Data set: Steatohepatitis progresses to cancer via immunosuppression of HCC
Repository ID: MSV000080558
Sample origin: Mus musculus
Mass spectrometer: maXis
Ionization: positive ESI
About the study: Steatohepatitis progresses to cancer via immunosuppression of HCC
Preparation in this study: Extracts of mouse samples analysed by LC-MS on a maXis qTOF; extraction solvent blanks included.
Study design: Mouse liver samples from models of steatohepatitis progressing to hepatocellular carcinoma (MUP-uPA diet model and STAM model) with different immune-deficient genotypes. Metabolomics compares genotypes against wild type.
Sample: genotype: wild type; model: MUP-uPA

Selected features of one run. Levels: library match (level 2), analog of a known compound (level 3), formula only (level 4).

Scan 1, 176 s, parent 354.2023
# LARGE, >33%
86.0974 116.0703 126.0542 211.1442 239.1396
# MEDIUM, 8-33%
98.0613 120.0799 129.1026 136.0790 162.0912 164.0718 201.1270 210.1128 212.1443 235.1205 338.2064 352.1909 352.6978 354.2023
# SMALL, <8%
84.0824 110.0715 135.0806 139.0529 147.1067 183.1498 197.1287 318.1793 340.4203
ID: C17H28N3O5+; most likely C17H27N3O5 as [M+H]+. No structure assigned. Likely class: Carboxylic acids and derivatives. (p = 0.92).
Peak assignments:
- 354.2023: C17H28N3O5+ precursor
- 239.1396: C12H19N2O3+ (C5H9NO2 lost)
- 235.1205: C13H17NO3+•
- 212.1443: C15H18N+ (C2H10N2O5 lost)
- 211.1442: C11H19N2O2+ (C6H9NO3 lost)
- 210.1128: C11H16NO3+ (C6H12N2O2 lost)
- 201.1270: C14H17O+ (C3H11N3O4 lost)
- 197.1287: C10H17N2O2+ (C7H11NO3 lost)
- 183.1498: C10H19N2O+ (C7H9NO4 lost)
- 164.0718: C9H10NO2+ (C8H18N2O3 lost)
- 162.0912: C10H12NO+ (C7H16N2O4 lost)
- 135.0806: C9H11O+
- 129.1026: C6H13N2O+
- 126.0542: C6H8NO2+
- 116.0703: C5H10NO2+
- 110.0715: C5H8N3+
- 86.0974: C5H12N+
Possible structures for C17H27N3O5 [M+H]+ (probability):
- CCC(C)C(NC(=O)C1CCCN1C=O)C(=O)N1CCCC1C(=O)O (in silico), p=0.12
- CC(C)CC(NC(=O)C1CCCN1C=O)C(=O)N1CCCC1C(=O)O (in silico), p=0.06
- something else, p=0.82

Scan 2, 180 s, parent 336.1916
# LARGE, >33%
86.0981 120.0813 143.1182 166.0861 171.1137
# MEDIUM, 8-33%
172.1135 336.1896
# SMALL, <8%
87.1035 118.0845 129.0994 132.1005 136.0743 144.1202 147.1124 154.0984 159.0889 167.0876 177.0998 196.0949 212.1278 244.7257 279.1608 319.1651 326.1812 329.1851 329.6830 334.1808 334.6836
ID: C17H26N3O4+; most likely C17H25N3O4 as [M+H]+. No structure assigned. (p = 0.95).
Peak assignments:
- 336.1896: C17H26N3O4+ precursor
- 319.1651: C17H23N2O4+ (NH3 lost)
- 212.1278: C11H18NO3+ (C6H8N2O lost)
- 171.1137: C8H15N2O2+ (C9H11NO2 lost)
- 166.0861: C9H12NO2+ (C8H14N2O2 lost)
- 147.1124: C6H15N2O2+ (C11H11NO2 lost)
- 143.1182: C7H15N2O+ (C10H11NO3 lost)
- 120.0813: C8H10N+
Possible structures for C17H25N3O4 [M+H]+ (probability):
- Gly-Leu-Phe, CC(C)CC(NC(=O)CN)C(=O)NC(Cc1ccccc1)C(=O)O, p=0.20
- Leu-Gly-Phe, CC(C)CC(N)C(=O)NCC(=O)NC(Cc1ccccc1)C(=O)O, p=0.05
- Val-Ala-Phe, CC(NC(=O)C(N)C(C)C)C(=O)NC(Cc1ccccc1)C(=O)O, p=0.04
- something else, p=0.71

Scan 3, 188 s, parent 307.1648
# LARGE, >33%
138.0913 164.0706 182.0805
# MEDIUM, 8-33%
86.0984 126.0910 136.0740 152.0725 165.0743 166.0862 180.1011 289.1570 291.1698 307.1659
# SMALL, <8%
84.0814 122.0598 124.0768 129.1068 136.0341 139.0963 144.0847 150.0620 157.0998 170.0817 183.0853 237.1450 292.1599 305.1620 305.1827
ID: Composition C16H23N2O4+; not identified further. (p = 0.99).
Peak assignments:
- 307.1659: C16H23N2O4+ precursor
- 182.0805: C9H12NO3+ (C7H11NO lost)
- 170.0817: C8H12NO3+ (C8H11NO lost)
- 166.0862: C9H12NO2+ (C7H11NO2 lost)
- 164.0706: C9H10NO2+ (C7H13NO2 lost)
- 138.0913: C8H12NO+ (C8H11NO3 lost)
- 126.0910: C7H12NO+ (C9H11NO3 lost)
- 124.0768: C7H10NO+ (C9H13NO3 lost)
- 122.0598: C7H8NO+ (C9H15NO3 lost)
- 84.0814: C5H10N+

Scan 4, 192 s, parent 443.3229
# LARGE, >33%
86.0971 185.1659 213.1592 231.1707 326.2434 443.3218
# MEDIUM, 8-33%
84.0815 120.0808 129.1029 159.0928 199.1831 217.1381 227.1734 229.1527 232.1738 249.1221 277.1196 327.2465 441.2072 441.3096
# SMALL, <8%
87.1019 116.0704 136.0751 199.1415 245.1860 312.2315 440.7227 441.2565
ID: C22H43N4O5+; most likely C22H42N4O5 as [M+H]+. No structure assigned. (p = 0.96).
Peak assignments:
- 443.3218: C22H43N4O5+ precursor
- 326.2434: C17H32N3O3+ (C5H11NO2 lost)
- 245.1860: C12H25N2O3+ (C10H18N2O2 lost)
- 231.1707: C11H23N2O3+
- 213.1592: C11H21N2O2+
- 185.1659: C10H21N2O+
- 159.0928: C10H11N2+
- 136.0751: C8H10NO+
- 129.1029: C6H13N2O+
- 120.0808: C8H10N+
- 116.0704: C5H10NO2+
- 86.0971: C5H12N+
- 84.0815: C5H10N+

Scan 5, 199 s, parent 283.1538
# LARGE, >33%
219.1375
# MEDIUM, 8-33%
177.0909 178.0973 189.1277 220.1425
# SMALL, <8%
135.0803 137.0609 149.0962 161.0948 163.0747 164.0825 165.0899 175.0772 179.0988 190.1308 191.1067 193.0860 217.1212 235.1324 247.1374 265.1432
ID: C15H23O5+; most likely C15H22O5 as [M+H]+. No structure assigned. (p = 0.97).
Peak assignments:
- 235.1324: C14H19O3+ (CH4O2 lost)
- 219.1375: C14H19O2+ (CH2O2 + H2O lost)
- 193.0860: C11H13O3+ (C4H10O2 lost)
- 189.1277: C13H17O+ (C2H6O4 lost)
- 177.0909: C11H13O2+ (C4H10O3 lost)
- 163.0747: C10H11O2+ (C5H12O3 lost)

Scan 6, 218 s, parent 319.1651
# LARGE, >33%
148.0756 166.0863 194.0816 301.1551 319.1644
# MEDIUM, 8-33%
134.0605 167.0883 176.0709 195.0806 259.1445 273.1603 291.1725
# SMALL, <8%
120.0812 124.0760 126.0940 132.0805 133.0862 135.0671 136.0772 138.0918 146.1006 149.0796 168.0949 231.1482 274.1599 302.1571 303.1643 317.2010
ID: C17H23N2O4+; most likely C17H22N2O4 as [M+H]+. No structure assigned. (p = 0.95).
Peak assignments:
- 319.1644: C17H23N2O4+ precursor
- 301.1551: C17H21N2O3+ (H2O lost)
- 273.1603: C16H21N2O2+ (CH2O2 lost)
- 259.1445: C15H19N2O2+ (C2H4O2 lost)
- 195.0806: C14H11O+ (C3H12N2O3 lost)
- 194.0816: C10H12NO3+ (C7H11NO lost)
- 176.0709: C10H10NO2+ (C7H13NO2 lost)
- 166.0863: C9H12NO2+ (C8H11NO2 lost)
- 148.0756: C9H10NO+ (C8H13NO3 lost)
- 134.0605: C8H8NO+ (C9H15NO3 lost)
- 132.0805: C9H10N+ (C8H13NO4 lost)
- 120.0812: C8H10N+ (C9H13NO4 lost)

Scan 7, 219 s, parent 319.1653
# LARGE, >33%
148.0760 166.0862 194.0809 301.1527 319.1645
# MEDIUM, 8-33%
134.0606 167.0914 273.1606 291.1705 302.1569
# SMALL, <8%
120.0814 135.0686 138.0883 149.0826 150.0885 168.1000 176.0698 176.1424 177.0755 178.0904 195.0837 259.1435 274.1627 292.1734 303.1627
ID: C17H23N2O4+; most likely C17H22N2O4 as [M+H]+. No structure assigned. (p = 0.96).
Peak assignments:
- 319.1645: C17H23N2O4+ precursor
- 291.1705: C16H23N2O3+ (CO lost)
- 273.1606: C16H21N2O2+ (CH2O2 lost)
- 259.1435: C15H19N2O2+ (C2H4O2 lost)
- 194.0809: C10H12NO3+ (C7H11NO lost)
- 166.0862: C9H12NO2+ (C8H11NO2 lost)
- 148.0760: C9H10NO+ (C8H13NO3 lost)
- 134.0606: C8H8NO+ (C9H15NO3 lost)
- 120.0814: C8H10N+ (C9H13NO4 lost)

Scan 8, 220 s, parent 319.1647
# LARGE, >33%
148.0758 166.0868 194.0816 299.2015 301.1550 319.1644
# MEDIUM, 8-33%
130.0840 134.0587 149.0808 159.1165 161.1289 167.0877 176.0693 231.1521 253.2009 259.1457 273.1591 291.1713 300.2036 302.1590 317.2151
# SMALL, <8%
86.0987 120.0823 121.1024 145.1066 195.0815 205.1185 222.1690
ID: C17H23N2O4+; most likely C17H22N2O4 as [M+H]+. No structure assigned. (p = 0.91).
Peak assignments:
- 319.1644: C17H23N2O4+ precursor
- 301.1550: C17H21N2O3+ (H2O lost)
- 291.1713: C16H23N2O3+ (CO lost)
- 273.1591: C16H21N2O2+ (CH2O2 lost)
- 259.1457: C15H19N2O2+ (C2H4O2 lost)
- 205.1185: C8H17N2O4+ (C9H6 lost)
- 195.0815: C14H11O+ (C3H12N2O3 lost)
- 194.0816: C10H12NO3+ (C7H11NO lost)
- 166.0868: C9H12NO2+ (C8H11NO2 lost)
- 161.1289: C7H17N2O2+ (C10H6O2 lost)
- 159.1165: C12H15+ (C5H8N2O4 lost)
- 148.0758: C9H10NO+ (C8H13NO3 lost)

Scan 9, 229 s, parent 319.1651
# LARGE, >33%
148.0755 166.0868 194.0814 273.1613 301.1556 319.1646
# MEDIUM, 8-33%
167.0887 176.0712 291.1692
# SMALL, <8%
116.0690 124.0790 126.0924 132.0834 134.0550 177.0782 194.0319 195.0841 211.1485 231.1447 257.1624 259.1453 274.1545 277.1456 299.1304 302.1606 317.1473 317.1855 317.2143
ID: C17H23N2O4+; most likely C17H22N2O4 as [M+H]+. No structure assigned. (p = 0.93).
Peak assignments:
- 319.1646: C17H23N2O4+ precursor
- 301.1556: C17H21N2O3+ (H2O lost)
- 273.1613: C16H21N2O2+ (CH2O2 lost)
- 259.1453: C15H19N2O2+ (C2H4O2 lost)
- 211.1485: C16H19+ (CH4N2O4 lost)
- 194.0814: C10H12NO3+ (C7H11NO lost)
- 176.0712: C10H10NO2+ (C7H13NO2 lost)
- 166.0868: C9H12NO2+ (C8H11NO2 lost)
- 148.0755: C9H10NO+ (C8H13NO3 lost)
- 126.0924: C7H12NO+ (C10H11NO3 lost)

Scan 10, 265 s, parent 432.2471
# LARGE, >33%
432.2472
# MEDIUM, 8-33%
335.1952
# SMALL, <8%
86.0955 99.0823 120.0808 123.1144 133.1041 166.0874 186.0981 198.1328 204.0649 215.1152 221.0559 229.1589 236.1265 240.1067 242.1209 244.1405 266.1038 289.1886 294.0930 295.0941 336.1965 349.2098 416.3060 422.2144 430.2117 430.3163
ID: C21H35N3NaO5+; most likely C21H35N3O5 as [M+Na]+. No structure assigned. Likely class: Carboxylic acids and derivatives. This ion alone may not settle the call. (p = 0.92).
Peak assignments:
- 432.2472: C21H35N3NaO5+ precursor
- 349.2098: C17H30N2NaO4+ (C4H5NO lost)
- 335.1952: C16H28N2NaO4+ (C5H7NO lost)
- 289.1886: C15H26N2NaO2+ (C6H9NO3 lost)
- 266.1038: C13H16NO5+ (C8H19N2Na lost)
- 236.1265: C11H19NNaO3+ (C10H16N2O2 lost)
- 229.1589: C16H21O+
- 221.0559: C10H9N2O4+
- 215.1152: C11H16N2NaO+
- 204.0649: C11H10NO3+
- 166.0874: C9H12NO2+
- 120.0808: C8H10N+

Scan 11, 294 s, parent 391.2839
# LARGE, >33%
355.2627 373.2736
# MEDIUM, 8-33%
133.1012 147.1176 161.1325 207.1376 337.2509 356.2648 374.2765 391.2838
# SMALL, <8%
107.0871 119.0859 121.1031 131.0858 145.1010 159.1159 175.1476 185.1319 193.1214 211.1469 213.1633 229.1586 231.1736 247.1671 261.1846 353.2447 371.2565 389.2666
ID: Composition C24H39O4+; not identified further. Likely class: Steroids and steroid derivatives. (p = 1.00).
Peak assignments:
- 391.2838: C24H39O4+ precursor
- 373.2736: C24H37O3+ (H2O lost)
- 355.2627: C24H35O2+ (2 H2O lost)
- 261.1846: C17H25O2+ (C7H14O2 lost)
- 229.1586: C16H21O+ (C8H18O3 lost)
- 213.1633: C16H21+ (C8H18O4 lost)
- 207.1376: C13H19O2+ (C11H20O2 lost)
- 175.1476: C13H19+
- 161.1325: C12H17+
- 147.1176: C11H15+
- 145.1010: C11H13+
- 133.1012: C10H13+
- 131.0858: C10H11+
- 119.0859: C9H11+

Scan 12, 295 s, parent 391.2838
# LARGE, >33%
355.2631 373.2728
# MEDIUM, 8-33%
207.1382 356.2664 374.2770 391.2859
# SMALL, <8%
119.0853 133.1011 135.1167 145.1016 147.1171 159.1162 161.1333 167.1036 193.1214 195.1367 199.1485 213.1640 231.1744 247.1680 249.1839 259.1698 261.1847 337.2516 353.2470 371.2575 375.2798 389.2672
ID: Composition C24H39O4+; not identified further. (p = 1.00).
Peak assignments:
- 391.2859: C24H39O4+ precursor
- 373.2728: C24H37O3+ (H2O lost)
- 355.2631: C24H35O2+ (2 H2O lost)
- 261.1847: C17H25O2+ (C7H14O2 lost)
- 207.1382: C13H19O2+ (C11H20O2 lost)
- 161.1333: C12H17+
- 159.1162: C12H15+
- 147.1171: C11H15+
- 133.1011: C10H13+
- 119.0853: C9H11+

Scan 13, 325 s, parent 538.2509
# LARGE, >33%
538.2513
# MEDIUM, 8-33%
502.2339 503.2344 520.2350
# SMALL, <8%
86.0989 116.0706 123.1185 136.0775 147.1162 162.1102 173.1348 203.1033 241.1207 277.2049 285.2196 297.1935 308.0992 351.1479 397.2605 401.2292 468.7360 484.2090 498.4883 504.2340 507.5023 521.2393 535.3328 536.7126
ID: Unassigned.

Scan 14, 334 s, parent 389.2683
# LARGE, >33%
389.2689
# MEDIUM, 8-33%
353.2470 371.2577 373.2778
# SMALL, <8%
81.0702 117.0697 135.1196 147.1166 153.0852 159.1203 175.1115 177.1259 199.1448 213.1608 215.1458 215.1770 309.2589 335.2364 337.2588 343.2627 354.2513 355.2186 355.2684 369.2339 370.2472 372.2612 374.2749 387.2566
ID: Composition C24H37O4+; not identified further. Likely class: Steroids and steroid derivatives. (p = 1.00).
Peak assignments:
- 389.2689: C24H37O4+ precursor
- 371.2577: C24H35O3+ (H2O lost)
- 353.2470: C24H33O2+ (2 H2O lost)
- 343.2627: C23H35O2+ (CH2O2 lost)
- 335.2364: C24H31O+ (3 H2O lost)
- 309.2589: C23H33+ (CH4O4 lost)
- 175.1115: C12H15O+
- 147.1166: C11H15+
- 117.0697: C9H9+
- 81.0702: C6H9+
Possible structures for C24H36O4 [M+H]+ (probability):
- 3,12-Diketocholanic acid, CC(CCC(=O)O)C1CCC2C3CCC4CC(=O)CCC4(C)C3CC(=O)C12C, p=0.25
- 3beta-Hydroxy-11-oxo-5beta-chol-8-en-24-oic Acid, CC(CCC(=O)O)C1CCC2C3=C(C(=O)CC21C)C1(C)CCC(O)CC1CC3, p=0.07
- 7alpha-hydroxy-3-oxochol-4-en-24-oate, CC(CCC(=O)O)C1CCC2C3C(O)CC4=CC(=O)CCC4(C)C3CCC12C, p=0.06
- 3beta-Hydroxy-7-oxochol-5-en-24-oic Acid, CC(CCC(=O)O)C1CCC2C3C(=O)C=C4CC(O)CCC4(C)C3CCC12C, p=0.04
- 3,11-Dioxo-5beta-cholan-24-oic Acid, CC(CCC(=O)O)C1CCC2C3CCC4CC(=O)CCC4(C)C3C(=O)CC12C, p=0.04
- something else, p=0.54

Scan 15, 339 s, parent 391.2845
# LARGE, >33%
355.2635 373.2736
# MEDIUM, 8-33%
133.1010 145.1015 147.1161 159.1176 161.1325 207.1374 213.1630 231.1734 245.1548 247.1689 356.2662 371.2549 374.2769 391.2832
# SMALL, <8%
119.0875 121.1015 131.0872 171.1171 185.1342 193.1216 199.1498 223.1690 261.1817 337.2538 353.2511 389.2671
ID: Composition C24H39O4+; not identified further. Likely class: Steroids and steroid derivatives. (p = 1.00).
Peak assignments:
- 391.2832: C24H39O4+ precursor
- 373.2736: C24H37O3+ (H2O lost)
- 355.2635: C24H35O2+ (2 H2O lost)
- 337.2538: C24H33O+ (3 H2O lost)
- 247.1689: C16H23O2+ (C8H16O2 lost)
- 245.1548: C16H21O2+ (C8H18O2 lost)
- 223.1690: C14H23O2+ (C10H16O2 lost)
- 207.1374: C13H19O2+ (C11H20O2 lost)
- 171.1171: C13H15+
- 161.1325: C12H17+
- 159.1176: C12H15+
- 147.1161: C11H15+
- 145.1015: C11H13+
- 133.1010: C10H13+
- 121.1015: C9H13+

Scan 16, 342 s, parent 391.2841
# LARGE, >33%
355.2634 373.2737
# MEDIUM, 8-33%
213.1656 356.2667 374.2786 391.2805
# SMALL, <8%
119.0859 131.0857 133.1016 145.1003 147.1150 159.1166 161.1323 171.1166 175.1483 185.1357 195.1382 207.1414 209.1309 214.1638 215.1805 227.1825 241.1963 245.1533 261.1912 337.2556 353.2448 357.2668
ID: Composition C24H39O4+; not identified further. Likely class: Steroids and steroid derivatives. (p = 1.00).
Peak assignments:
- 391.2805: C24H39O4+ precursor
- 373.2737: C24H37O3+ (H2O lost)
- 355.2634: C24H35O2+ (2 H2O lost)
- 241.1963: C18H25+ (C6H14O4 lost)
- 215.1805: C16H23+ (C8H16O4 lost)
- 175.1483: C13H19+
- 161.1323: C12H17+
- 159.1166: C12H15+
- 133.1016: C10H13+
- 119.0859: C9H11+

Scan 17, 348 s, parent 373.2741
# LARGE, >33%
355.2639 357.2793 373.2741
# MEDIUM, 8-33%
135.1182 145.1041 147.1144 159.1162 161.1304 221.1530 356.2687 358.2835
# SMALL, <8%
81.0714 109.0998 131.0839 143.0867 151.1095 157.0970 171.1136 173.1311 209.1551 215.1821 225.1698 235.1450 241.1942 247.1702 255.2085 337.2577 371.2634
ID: Composition C24H37O3+; not identified further. Likely class: Steroids and steroid derivatives. (p = 1.00).
Peak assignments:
- 373.2741: C24H37O3+ precursor
- 355.2639: C24H35O2+ (H2O lost)
- 247.1702: C16H23O2+ (C8H14O lost)
- 159.1162: C12H15+
- 143.0867: C11H11+

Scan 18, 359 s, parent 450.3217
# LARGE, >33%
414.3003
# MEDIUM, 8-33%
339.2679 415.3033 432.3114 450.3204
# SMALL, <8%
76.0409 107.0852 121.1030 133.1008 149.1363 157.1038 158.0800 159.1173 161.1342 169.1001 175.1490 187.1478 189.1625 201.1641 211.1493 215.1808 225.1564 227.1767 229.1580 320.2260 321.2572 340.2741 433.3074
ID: C26H43NO5, [M+H]+: Glycoursodeoxycholic acid or an isomer (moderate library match). CC(CCC(O)=NCC(=O)O)C1CCC2C3C(O)CC4CC(O)CCC4(C)C3CCC12C Alternative with the same formula: Glycohyodeoxycholic acid (CC(CCC(=O)NCC(=O)O)C1CCC2C3CC(O)C4CC(O)CCC4(C)C3CCC12C). Belongs to Lipids and lipid-like molecules / Steroids and steroid derivatives.
Peak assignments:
- 450.3204: C26H44NO5+ precursor
- 432.3114: C26H42NO4+ (H2O lost)
- 414.3003: C26H40NO3+ (2 H2O lost)
- 339.2679: C24H35O+ (C2H9NO4 lost)
- 321.2572: C24H33+ (C2H11NO5 lost)
- 211.1493: C16H19+
- 201.1641: C15H21+
- 187.1478: C14H19+
- 175.1490: C13H19+

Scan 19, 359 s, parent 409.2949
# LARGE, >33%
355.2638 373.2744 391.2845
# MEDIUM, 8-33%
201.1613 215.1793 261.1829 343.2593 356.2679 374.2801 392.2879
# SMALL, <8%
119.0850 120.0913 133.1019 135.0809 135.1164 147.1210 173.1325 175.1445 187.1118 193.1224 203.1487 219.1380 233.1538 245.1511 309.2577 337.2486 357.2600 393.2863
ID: Composition C24H41O5+; not identified further. (p = 1.00).
Peak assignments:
- 391.2845: C24H39O4+ (H2O lost)
- 373.2744: C24H37O3+ (2 H2O lost)
- 355.2638: C24H35O2+ (3 H2O lost)
- 309.2577: C23H33+ (CH8O5 lost)
- 233.1538: C15H21O2+ (C9H20O3 lost)
- 219.1380: C14H19O2+ (C10H22O3 lost)
- 215.1793: C16H23+ (C8H18O5 lost)
- 193.1224: C12H17O2+
- 187.1118: C13H15O+
- 173.1325: C13H17+
- 135.1164: C10H15+
- 135.0809: C9H11O+
- 133.1019: C10H13+
- 119.0850: C9H11+
Possible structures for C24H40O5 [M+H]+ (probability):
- Muricholic acid, CC(CCC(=O)O)C1CCC2C3C(O)C(O)C4CC(O)CCC4(C)C3CCC12C, p=0.07
- cholic acid, CC(CCC(=O)O)C1CCC2C3C(O)CC4CC(O)CCC4(C)C3CC(O)C12C, p=0.03
- something else, p=0.90

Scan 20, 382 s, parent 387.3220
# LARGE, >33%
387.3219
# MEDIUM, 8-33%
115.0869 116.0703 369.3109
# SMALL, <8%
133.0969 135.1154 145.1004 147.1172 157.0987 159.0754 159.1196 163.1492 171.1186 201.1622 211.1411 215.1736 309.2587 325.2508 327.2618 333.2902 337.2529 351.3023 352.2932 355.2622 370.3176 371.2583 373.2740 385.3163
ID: C21H43N2O4+; most likely C21H42N2O4 as [M+H]+. No structure assigned. Likely class: Carboxylic acids and derivatives. (p = 0.97).
Peak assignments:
- 369.3109: C21H41N2O3+ (H2O lost)
- 351.3023: C21H39N2O2+ (2 H2O lost)
- 333.2902: C21H37N2O+ (3 H2O lost)
- 163.1492: C12H19+
- 147.1172: C11H15+
- 133.0969: C5H13N2O2+
- 116.0703: C5H10NO2+
- 115.0869: C5H11N2O+
